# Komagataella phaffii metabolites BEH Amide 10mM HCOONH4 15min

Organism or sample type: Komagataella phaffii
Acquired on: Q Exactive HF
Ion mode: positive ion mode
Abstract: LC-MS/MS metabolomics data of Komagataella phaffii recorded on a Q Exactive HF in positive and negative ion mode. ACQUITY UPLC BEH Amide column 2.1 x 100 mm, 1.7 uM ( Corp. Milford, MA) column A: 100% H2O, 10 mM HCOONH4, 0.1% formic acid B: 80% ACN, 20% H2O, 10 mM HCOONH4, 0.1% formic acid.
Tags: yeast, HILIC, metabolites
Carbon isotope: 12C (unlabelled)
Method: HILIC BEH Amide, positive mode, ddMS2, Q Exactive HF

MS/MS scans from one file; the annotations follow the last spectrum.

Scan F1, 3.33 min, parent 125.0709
125.0710 100 precursor
101.1411 2
84.0444 41 C4H6NO+
83.0604 2 C4H7N2+
50.9593 2
Scan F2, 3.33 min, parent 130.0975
74.0965 100 C4H12N+
72.9099 19
70.0652 35 C4H8N+
59.0605 37 C2H7N2+
57.0701 75 C4H9+
55.9915 19
Scan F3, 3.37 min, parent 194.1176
194.1178 100 precursor
191.1944 4
189.1239 4
171.9636 4
135.0443 25 C8H7O2+
102.9816 4
74.8874 4
58.0654 12 C3H8N+
Scan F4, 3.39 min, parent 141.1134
141.1135 100 precursor
112.0869 72 C5H10N3+
98.0713 21 C4H8N3+
85.0761 28 C4H9N2+
71.0604 6 C3H7N2+
58.0653 6 C3H8N+
Scan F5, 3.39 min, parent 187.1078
187.1079 100 precursor
174.1918 3
169.0973 24 C8H13N2O2+
151.0866 13 C8H11N2O+
139.0868 5 C7H11N2O+
123.0915 4 C7H11N2+
109.0761 21 C6H9N2+
95.0605 4 C5H7N2+
77.9687 3
74.9272 3
Scan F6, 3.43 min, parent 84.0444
84.0444 100 precursor
72.0220 4
56.0498 14 C3H6N+
Scan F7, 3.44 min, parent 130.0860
130.0863 35 precursor
84.0808 100 C5H10N+
74.0965 65 C4H12N+
71.0954 11
70.0651 29 C4H8N+
59.0606 19
57.0701 27 C4H9+
Scan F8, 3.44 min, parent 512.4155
303.2144 9
177.1122 14 C8H17O4+
133.0860 74 C6H13O3+
89.0597 100 C4H9O2+
57.0701 4 C4H9+

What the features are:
F1 (125.0709): Ion formula C6H9N2O+; adduct and structure open.
F2 (130.0975): Ion formula C5H12N3O+; adduct and structure open.
F3 (194.1176): Ion C11H16NO2+, likely [M+H]+ of C11H15NO2; structure open. (p = 0.97).
Chance of each structure for C11H15NO2 [M+H]+: 1,3-Benzodioxolylbutanamine, CCC(N)Cc1ccc2c(c1)OCO2 14%; none of these 86%
F4 (141.1134): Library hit: Methenamine; C6H12N4; [M+H]+; C1N2CN3CN1CN(C2)C3. (Organoheterocyclic compounds / Triazinanes)
F5 (187.1078): Ion C8H15N2O3+, likely [M+H]+ of C8H14N2O3; structure open. Likely class: Azoles. (p = 0.92)
F6 (84.0444): Ion formula C4H6NO+; adduct and structure open. May be an in-source fragment.
F7 (130.0860): Ion C6H12NO2+, likely [M+H]+ of C6H11NO2; structure open. (p = 0.91).
Chance of each structure for C6H11NO2 [M+H]+: 2-iminohexanoic acid, CCCCC(=N)C(=O)O 4%; 2-imino-3-methylpentanoic acid, CCC(C)C(=N)C(=O)O 4%; Pipecolic acid, O=C(O)C1CCCCN1 3%; none of these 89%
F8 (512.4155): Ion C26H58NO8+, likely [M+NH4]+ of C26H54O8; structure open. Likely class: Organooxygen compounds. (p = 0.92).
Chance of each structure for C26H54O8 [M+NH4]+: Dodecylheptaglycol, CCCCCCCCCCCCOCCOCCOCCOCCOCCOCCOCCO 16%; CCCCCCCCCCC(C)OCCOCCOCCOCCOCCOCCOCCO (in silico) 4%; none of these 80%
